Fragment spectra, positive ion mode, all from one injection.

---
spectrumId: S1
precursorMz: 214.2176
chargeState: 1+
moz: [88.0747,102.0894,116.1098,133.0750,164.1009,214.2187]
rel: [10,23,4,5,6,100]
label: ["C4H10NO+","C5H12NO+",null,null,null,"precursor"]
Assignment: C13H28NO+; most likely C13H27NO as [M+H]+. No structure assigned. It comes off at 262 s.
Chance of each structure for C13H27NO [M+H]+: N-methyldodecanamide, CCCCCCCCCCCC(=O)NC (0.07); N-(9-methyldecyl)acetamide, CC(=O)NCCCCCCCCC(C)C (0.06); N-undecylacetamide, CCCCCCCCCCCNC(C)=O (in silico) (0.05); something else (0.82)

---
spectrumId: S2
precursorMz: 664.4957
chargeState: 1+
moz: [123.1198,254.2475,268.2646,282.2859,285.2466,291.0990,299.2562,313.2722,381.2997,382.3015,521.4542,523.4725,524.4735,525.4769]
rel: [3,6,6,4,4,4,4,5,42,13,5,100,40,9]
label: [null,"C16H32NO+","C17H34NO+",null,null,null,null,"C19H37O3+","C23H41O4+",null,null,"C33H63O4+",null,null]
Assignment: Level 3: PE 30:0 | C35H70NO8P | [M+H]+. Only the total of carbons and double bonds is known. It comes off at 345 s.

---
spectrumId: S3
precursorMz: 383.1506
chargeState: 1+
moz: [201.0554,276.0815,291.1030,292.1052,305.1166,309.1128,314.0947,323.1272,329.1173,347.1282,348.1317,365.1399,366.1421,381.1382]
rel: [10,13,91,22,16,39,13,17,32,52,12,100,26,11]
label: ["C12H9O3+",null,null,null,"C20H17O3+","C19H17O4+",null,"C20H19O4+","C22H17O3+","C22H19O4+",null,"C22H21O5+",null,null]
Assignment: C22H23O6+; most likely C22H22O6 as [M+H]+. No structure assigned. It comes off at 151 s.

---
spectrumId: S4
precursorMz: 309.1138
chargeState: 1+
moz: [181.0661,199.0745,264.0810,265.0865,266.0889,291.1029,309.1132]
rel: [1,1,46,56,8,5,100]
label: [null,null,null,"C17H13O3+",null,null,"precursor"]
Assignment: Ion C19H17O4+; neutral C19H16O4, RDBE 12; structure open. It comes off at 198 s.

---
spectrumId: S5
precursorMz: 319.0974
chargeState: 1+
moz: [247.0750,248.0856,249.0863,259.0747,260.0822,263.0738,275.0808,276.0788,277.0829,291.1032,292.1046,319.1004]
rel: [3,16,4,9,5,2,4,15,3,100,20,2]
label: [null,null,null,"C18H11O2+",null,null,null,null,null,null,null,null]
Assignment: Composition C20H15O4+; not identified further. It comes off at 157 s.

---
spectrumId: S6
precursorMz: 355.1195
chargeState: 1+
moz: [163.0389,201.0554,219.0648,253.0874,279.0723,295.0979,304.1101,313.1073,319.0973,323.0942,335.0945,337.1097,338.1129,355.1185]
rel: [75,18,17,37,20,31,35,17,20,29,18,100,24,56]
label: ["C9H7O3+","C12H9O3+","C12H11O4+","C16H13O3+",null,"C18H15O4+",null,"C18H17O5+","C20H15O4+","C19H15O5+",null,"C20H17O5+",null,"precursor"]
Assignment: Composition C20H19O6+; not identified further. It comes off at 172 s.

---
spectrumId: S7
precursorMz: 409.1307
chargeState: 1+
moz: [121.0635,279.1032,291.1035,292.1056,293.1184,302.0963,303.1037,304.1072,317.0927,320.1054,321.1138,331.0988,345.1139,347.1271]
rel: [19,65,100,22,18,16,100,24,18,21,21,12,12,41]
label: ["C8H9O+","C18H15O3+",null,null,"C19H17O3+",null,"C20H15O3+",null,null,null,"C20H17O4+","C21H15O4+","C22H17O4+","C22H19O4+"]
Assignment: Composition C23H21O7+; not identified further. It comes off at 211 s.

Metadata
Source: Streptomyces sp. QL37
Instrument: microTOF LC
Preparation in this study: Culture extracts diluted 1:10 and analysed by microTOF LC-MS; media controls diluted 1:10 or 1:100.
Medium: minimal medium (MM)
Genotype: knockout of lugS
Project: Streptomyces species QL37 standards
MassIVE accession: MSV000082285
